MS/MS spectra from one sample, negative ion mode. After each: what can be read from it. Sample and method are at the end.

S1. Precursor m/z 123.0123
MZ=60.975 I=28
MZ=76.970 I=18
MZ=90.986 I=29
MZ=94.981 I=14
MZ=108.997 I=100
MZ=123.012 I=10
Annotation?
Best ion formula, uncertain: C3H7O3S-. (p = 0.63). Observed at 900 s. Energy setting: 40.
Peak formulas, by exact mass: m/z 60.975 CHOS-; m/z 76.970 CHO2S-; m/z 90.986 C2H3O2S-; m/z 94.981 CH3O3S-; m/z 108.997 C2H5O3S-; m/z 123.012 precursor

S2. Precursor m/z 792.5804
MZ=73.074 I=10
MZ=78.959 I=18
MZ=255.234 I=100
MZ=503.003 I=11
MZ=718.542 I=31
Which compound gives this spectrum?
Fragments are those of a phosphatidylcholine. Mass fits PC 16:0_16:0, C40H80NO8P, as [M+CH3COO]-. Observed at 943 s. Energy setting: 40.
Peak formulas, by exact mass: m/z 78.959 O3P-; m/z 255.234 C16H31O2-; m/z 718.542 C39H77NO8P-

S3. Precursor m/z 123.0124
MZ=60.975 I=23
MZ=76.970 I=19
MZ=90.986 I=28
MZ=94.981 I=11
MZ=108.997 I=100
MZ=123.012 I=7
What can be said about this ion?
Best ion formula, uncertain: C3H7O3S-. (p = 0.63). Observed at 923 s. Energy setting: 40.
Peak formulas, by exact mass: m/z 60.975 CHOS-; m/z 76.970 CHO2S-; m/z 90.986 C2H3O2S-; m/z 94.981 CH3O3S-; m/z 108.997 C2H5O3S-; m/z 123.012 precursor

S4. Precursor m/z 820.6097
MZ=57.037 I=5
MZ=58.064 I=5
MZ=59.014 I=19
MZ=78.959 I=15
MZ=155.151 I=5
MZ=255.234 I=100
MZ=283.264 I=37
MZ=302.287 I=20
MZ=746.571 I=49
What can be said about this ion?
PC 16:0_18:0, C42H84NO8P, [M+CH3COO]-; phosphatidylcholine by its class-specific fragments. The spectrum gives chain length, not branching or attachment site. Observed at 942 s. Energy setting: 40.
Peak formulas, by exact mass: m/z 59.014 C2H3O2-; m/z 78.959 O3P-; m/z 255.234 C16H31O2-; m/z 283.264 C18H35O2-; m/z 302.287 C21H36N-; m/z 746.571 C41H81NO8P-

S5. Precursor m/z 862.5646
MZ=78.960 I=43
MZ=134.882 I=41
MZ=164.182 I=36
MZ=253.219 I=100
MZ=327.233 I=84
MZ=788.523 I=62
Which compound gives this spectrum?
Fragments are those of a phosphatidylcholine. Mass fits PC 16:1_22:6, C46H78NO8P, as [M+CH3COO]-. Double-bond positions are not determined. Observed at 936 s. Energy setting: 40.
Peak formulas, by exact mass: m/z 78.960 O3P-; m/z 327.233 C22H31O2-

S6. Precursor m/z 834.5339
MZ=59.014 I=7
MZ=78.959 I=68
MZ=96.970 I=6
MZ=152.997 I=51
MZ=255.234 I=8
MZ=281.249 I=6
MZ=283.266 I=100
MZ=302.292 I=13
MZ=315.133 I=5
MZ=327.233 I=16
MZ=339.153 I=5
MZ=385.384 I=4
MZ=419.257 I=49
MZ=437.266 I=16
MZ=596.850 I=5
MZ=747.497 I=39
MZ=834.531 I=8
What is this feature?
Lipid: PS 18:0_22:6 (C46H78NO10P, [M-H]-). Observed at 909 s. Energy setting: 40.
Peak formulas, by exact mass: m/z 59.014 C2H3O2-; m/z 78.959 O3P-; m/z 96.970 H2O4P-; m/z 152.997 C3H6O5P-; m/z 255.234 C16H31O2-; m/z 281.249 C18H33O2-; m/z 283.266 C18H35O2-; m/z 385.384 C28H49-; m/z 419.257 C21H40O6P-; m/z 747.497 C43H72O8P-; m/z 834.531 precursor

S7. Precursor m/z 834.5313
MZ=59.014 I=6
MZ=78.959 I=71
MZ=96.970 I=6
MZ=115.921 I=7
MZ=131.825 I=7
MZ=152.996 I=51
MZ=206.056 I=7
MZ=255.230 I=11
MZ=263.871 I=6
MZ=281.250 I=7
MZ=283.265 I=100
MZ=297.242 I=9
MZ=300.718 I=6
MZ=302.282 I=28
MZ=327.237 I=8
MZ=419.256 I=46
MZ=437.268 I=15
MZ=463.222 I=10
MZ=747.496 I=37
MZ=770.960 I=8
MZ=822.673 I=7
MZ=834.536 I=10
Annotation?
C46H77NO10P-; most likely C46H78NO10P as [M-H]-. No structure assigned. Class: Glycerophospholipids. (p = 0.97). Observed at 915 s. Energy setting: 40.
Peak formulas, by exact mass: m/z 59.014 C2H3O2-; m/z 78.959 O3P-; m/z 96.970 H2O4P-; m/z 152.996 C3H6O5P-; m/z 281.250 C18H33O2-; m/z 283.265 C18H35O2-; m/z 437.268 C21H42O7P-; m/z 834.536 precursor

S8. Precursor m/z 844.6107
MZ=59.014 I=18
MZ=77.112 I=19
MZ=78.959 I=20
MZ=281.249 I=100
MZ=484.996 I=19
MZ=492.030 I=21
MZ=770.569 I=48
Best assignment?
Lipid: PC 18:1_18:1 (C44H84NO8P, [M+CH3COO]-). Chain lengths come from the fragments; sn-positions and double-bond positions are open. Observed at 912 s. Energy setting: 40.
Peak formulas, by exact mass: m/z 59.014 C2H3O2-; m/z 78.959 O3P-; m/z 281.249 C18H33O2-

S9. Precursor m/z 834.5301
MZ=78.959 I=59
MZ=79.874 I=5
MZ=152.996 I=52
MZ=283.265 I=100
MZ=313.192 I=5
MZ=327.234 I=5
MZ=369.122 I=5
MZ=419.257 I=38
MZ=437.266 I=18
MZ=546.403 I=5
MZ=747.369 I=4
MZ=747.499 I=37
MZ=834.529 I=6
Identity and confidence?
PS 18:0_22:6, C46H78NO10P, [M-H]-; phosphatidylserine by its class-specific fragments. Double-bond positions are not determined. Observed at 895 s. Energy setting: 40.
Peak formulas, by exact mass: m/z 78.959 O3P-; m/z 152.996 C3H6O5P-; m/z 283.265 C18H35O2-; m/z 327.234 C22H31O2-; m/z 419.257 C21H40O6P-; m/z 747.499 C43H72O8P-; m/z 834.529 precursor

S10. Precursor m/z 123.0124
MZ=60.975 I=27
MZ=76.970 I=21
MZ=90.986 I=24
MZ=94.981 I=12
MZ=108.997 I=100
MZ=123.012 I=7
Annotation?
Best ion formula, uncertain: C3H7O3S-. (p = 0.63). Observed at 913 s. Energy setting: 40.
Peak formulas, by exact mass: m/z 60.975 CHOS-; m/z 76.970 CHO2S-; m/z 90.986 C2H3O2S-; m/z 94.981 CH3O3S-; m/z 108.997 C2H5O3S-; m/z 123.012 precursor

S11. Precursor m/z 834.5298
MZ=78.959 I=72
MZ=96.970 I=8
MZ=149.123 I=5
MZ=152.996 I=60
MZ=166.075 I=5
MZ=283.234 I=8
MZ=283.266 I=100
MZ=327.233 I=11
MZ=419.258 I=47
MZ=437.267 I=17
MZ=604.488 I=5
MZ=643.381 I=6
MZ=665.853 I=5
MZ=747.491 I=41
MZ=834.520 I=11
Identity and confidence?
C46H77NO10P-; most likely C46H78NO10P as [M-H]-. No structure assigned. Class: Glycerophospholipids. (p = 0.99). Observed at 901 s. Energy setting: 40.
Peak formulas, by exact mass: m/z 78.959 O3P-; m/z 96.970 H2O4P-; m/z 152.996 C3H6O5P-; m/z 283.266 C18H35O2-; m/z 327.233 C22H31O2-; m/z 419.258 C21H40O6P-; m/z 604.488 C37H67NO3P-; m/z 643.381 C37H56O7P-

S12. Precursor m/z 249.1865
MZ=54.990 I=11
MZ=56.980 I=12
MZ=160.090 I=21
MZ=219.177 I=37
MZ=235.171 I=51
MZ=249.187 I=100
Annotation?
The ion is C16H25O2-. (p = 0.97). Observed at 934 s. Energy setting: 40.
Peak formulas, by exact mass: m/z 160.090 C11H12O-•; m/z 219.177 C15H23O-; m/z 235.171 C15H23O2-; m/z 249.187 precursor

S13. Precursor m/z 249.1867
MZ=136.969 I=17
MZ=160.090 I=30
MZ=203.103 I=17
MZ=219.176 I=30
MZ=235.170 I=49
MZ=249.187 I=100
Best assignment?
The ion is C16H25O2-. (p = 0.99). Observed at 923 s. Energy setting: 40.
Peak formulas, by exact mass: m/z 160.090 C11H12O-•; m/z 219.176 C15H23O-; m/z 235.170 C15H23O2-; m/z 249.187 precursor

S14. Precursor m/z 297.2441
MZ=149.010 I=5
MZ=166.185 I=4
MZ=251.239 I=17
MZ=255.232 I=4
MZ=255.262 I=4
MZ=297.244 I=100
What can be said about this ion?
The ion is C18H33O3-. Class: Fatty Acyls. (p = 1.00). Observed at 896 s. Energy setting: 40.
Peak formulas, by exact mass: m/z 251.239 C17H31O-; m/z 297.244 precursor

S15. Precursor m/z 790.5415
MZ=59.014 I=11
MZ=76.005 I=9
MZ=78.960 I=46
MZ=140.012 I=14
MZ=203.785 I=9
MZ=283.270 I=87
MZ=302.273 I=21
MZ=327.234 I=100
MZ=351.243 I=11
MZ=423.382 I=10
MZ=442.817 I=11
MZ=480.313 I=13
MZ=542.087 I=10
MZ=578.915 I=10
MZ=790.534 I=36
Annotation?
C45H77NO8P-; most likely C45H78NO8P as [M-H]-. No structure assigned. Class: Glycerophospholipids. (p = 0.96). Observed at 932 s. Energy setting: 40.
Peak formulas, by exact mass: m/z 59.014 C2H3O2-; m/z 78.960 O3P-; m/z 140.012 C2H7NO4P-; m/z 327.234 C22H31O2-; m/z 351.243 C20H33NO4-•; m/z 480.313 C30H42NO4-; m/z 790.534 precursor

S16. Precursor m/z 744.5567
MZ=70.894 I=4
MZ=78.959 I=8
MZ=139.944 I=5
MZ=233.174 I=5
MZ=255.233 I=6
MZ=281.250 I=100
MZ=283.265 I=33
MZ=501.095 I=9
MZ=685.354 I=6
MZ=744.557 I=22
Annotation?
The ion is C41H79NO8P-. Class: Glycerophospholipids. (p = 0.99). Observed at 906 s. Energy setting: 40.
Peak formulas, by exact mass: m/z 78.959 O3P-; m/z 255.233 C16H31O2-; m/z 281.250 C18H33O2-; m/z 283.265 C18H35O2-; m/z 744.557 precursor

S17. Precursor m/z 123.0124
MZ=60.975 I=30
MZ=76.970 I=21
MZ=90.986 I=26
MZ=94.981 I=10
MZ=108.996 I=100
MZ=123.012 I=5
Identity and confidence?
Best ion formula, uncertain: C3H7O3S-. (p = 0.63). Observed at 945 s. Energy setting: 40.
Peak formulas, by exact mass: m/z 60.975 CHOS-; m/z 76.970 CHO2S-; m/z 90.986 C2H3O2S-; m/z 94.981 CH3O3S-; m/z 108.996 C2H5O3S-; m/z 123.012 precursor

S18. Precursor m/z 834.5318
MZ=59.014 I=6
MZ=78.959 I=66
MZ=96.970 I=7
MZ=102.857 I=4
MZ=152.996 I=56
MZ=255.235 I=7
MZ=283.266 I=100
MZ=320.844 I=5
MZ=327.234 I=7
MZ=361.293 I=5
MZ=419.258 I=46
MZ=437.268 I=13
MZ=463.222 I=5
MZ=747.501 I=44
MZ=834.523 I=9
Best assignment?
Lipid: PS 18:0_22:6 (C46H78NO10P, [M-H]-). Observed at 896 s. Energy setting: 40.
Peak formulas, by exact mass: m/z 59.014 C2H3O2-; m/z 78.959 O3P-; m/z 96.970 H2O4P-; m/z 152.996 C3H6O5P-; m/z 283.266 C18H35O2-; m/z 327.234 C22H31O2-; m/z 419.258 C21H40O6P-; m/z 437.268 C21H42O7P-; m/z 747.501 C43H72O8P-; m/z 834.523 precursor

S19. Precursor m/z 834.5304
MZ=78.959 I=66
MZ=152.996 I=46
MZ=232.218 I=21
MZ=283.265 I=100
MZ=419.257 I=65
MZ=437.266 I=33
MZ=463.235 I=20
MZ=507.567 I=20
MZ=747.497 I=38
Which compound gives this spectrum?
C46H77NO10P-; most likely C46H78NO10P as [M-H]-. No structure assigned. Class: Glycerophospholipids. (p = 0.99). Observed at 934 s. Energy setting: 40.
Peak formulas, by exact mass: m/z 78.959 O3P-; m/z 152.996 C3H6O5P-; m/z 283.265 C18H35O2-; m/z 747.497 C43H72O8P-

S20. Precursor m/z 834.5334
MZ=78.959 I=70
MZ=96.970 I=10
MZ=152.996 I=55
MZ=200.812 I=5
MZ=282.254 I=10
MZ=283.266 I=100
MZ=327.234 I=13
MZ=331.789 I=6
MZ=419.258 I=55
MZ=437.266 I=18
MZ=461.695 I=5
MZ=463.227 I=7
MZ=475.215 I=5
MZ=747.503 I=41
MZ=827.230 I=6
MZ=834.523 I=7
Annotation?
[M-H]- of PS 18:0_22:6, C46H78NO10P (rule-based lipid annotation). Observed at 901 s. Energy setting: 40.
Peak formulas, by exact mass: m/z 78.959 O3P-; m/z 96.970 H2O4P-; m/z 152.996 C3H6O5P-; m/z 283.266 C18H35O2-; m/z 327.234 C22H31O2-; m/z 419.258 C21H40O6P-; m/z 463.227 C25H36O6P-; m/z 834.523 precursor

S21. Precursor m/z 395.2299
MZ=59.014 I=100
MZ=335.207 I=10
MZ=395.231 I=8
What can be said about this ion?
Precursor ion composition C18H35O9-; no structure assigned. Observed at 910 s. Energy setting: 40.
Peak formulas, by exact mass: m/z 59.014 C2H3O2-; m/z 335.207 C16H31O7-; m/z 395.231 precursor

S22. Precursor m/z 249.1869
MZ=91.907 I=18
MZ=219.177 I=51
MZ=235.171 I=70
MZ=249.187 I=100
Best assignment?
The ion is C16H25O2-. (p = 0.99). Observed at 912 s. Energy setting: 40.
Peak formulas, by exact mass: m/z 219.177 C15H23O-; m/z 235.171 C15H23O2-; m/z 249.187 precursor

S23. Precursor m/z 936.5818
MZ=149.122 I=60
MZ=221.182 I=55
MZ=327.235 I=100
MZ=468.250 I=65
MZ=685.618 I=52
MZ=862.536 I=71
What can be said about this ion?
Fragments are those of a phosphatidylcholine. Mass fits PC 22:6_22:6, C52H80NO8P, as [M+CH3COO]-. Double-bond positions are not determined. Observed at 924 s. Energy setting: 40.
Peak formulas, by exact mass: m/z 149.122 C10H15N-•

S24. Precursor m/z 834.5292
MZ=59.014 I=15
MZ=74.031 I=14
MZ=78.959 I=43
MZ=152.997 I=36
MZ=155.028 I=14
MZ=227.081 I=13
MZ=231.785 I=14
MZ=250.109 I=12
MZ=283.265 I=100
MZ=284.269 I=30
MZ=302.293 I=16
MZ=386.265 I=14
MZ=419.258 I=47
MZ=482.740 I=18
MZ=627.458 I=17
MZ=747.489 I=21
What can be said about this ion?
C46H77NO10P-; most likely C46H78NO10P as [M-H]-. No structure assigned. Class: Glycerophospholipids. (p = 0.95). Observed at 926 s. Energy setting: 40.
Peak formulas, by exact mass: m/z 59.014 C2H3O2-; m/z 78.959 O3P-; m/z 152.997 C3H6O5P-; m/z 227.081 C10H13NO5-•; m/z 250.109 C13H16NO4-; m/z 283.265 C18H35O2-; m/z 419.258 C21H40O6P-

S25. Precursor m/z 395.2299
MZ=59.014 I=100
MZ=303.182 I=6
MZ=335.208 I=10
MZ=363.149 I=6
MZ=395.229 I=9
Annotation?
Precursor ion composition C18H35O9-; no structure assigned. Observed at 942 s. Energy setting: 40.
Peak formulas, by exact mass: m/z 59.014 C2H3O2-; m/z 303.182 C15H27O6-; m/z 335.208 C16H31O7-; m/z 395.229 precursor

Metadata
Species: Mus musculus
Acquired on: Thermo Q Exactive HF hybrid Orbitrap
Sample: material: anterior cingulate cortex; genotype: FMR1 knockout; treatment: KO; sample source: Anterior Cingulate Cortex; chromatography: Reversed phase; Thermo Hypersil GOLD aQ (100 x 2.1mm,1.9um)
Data set: Metabolic analysis of Anterior Cingulate Cortex in two Autism Spectrum Disorder mouse models
Accession: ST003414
